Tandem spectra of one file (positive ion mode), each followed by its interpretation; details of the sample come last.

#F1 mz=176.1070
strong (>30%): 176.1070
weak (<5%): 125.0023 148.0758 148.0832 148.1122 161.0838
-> Fragment formulas: 148.1122 C10H14N+, 148.0758 C9H10NO+. C11H14NO+; most likely C11H13NO as [M+H]+. No structure assigned. (p = 0.90). It comes off at 196 s.

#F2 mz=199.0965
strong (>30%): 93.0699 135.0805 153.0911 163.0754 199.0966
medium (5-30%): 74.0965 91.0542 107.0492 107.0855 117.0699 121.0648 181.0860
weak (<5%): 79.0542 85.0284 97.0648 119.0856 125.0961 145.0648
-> Fragments: 163.0754 C10H11O2+, 135.0805 C9H11O+. C10H15O4+; most likely C10H14O4 as [M+H]+. No structure assigned. (p = 0.87). It comes off at 197 s.

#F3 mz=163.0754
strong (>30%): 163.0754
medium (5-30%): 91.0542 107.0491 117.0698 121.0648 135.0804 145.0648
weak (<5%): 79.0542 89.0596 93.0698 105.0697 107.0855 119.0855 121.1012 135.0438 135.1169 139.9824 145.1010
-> Fragment formulas: 135.0804 C9H11O+, 107.0491 C7H7O+. Composition C10H11O2+; not identified further. (p = 1.00). It comes off at 198 s.

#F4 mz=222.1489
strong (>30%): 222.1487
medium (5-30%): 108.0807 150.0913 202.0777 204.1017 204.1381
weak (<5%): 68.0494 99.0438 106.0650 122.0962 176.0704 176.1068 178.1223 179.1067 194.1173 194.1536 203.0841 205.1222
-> Peaks explained: 204.1381 C13H18NO+, 150.0913 C9H12NO+, 122.0962 C8H12N+, 108.0807 C7H10N+. Composition C13H20NO2+; not identified further. (p = 1.00). It comes off at 199 s.

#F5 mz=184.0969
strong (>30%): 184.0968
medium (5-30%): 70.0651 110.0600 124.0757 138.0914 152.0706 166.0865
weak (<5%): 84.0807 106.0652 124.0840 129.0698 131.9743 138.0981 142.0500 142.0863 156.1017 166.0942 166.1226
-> Assigned ions: 152.0706 C8H10NO2+, 110.0600 C6H8NO+. C9H14NO3+; most likely C9H13NO3 as [M+H]+. No structure assigned. (p = 0.78). It comes off at 202 s.

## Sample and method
Listed for the study as a whole: Synechococcus, environmental samples
Instrument: Orbitrap Exploris 480
Study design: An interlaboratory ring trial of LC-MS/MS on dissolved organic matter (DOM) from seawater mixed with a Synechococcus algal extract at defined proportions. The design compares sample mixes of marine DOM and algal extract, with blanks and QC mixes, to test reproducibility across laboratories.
Material: DOM extract with high algal extract (45 ug)
Method: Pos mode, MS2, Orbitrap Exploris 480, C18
Dataset: DOM Interlab Ring Trial LCMS - Lab 26
Tags: LCMS, DOM, Algal, Interlab
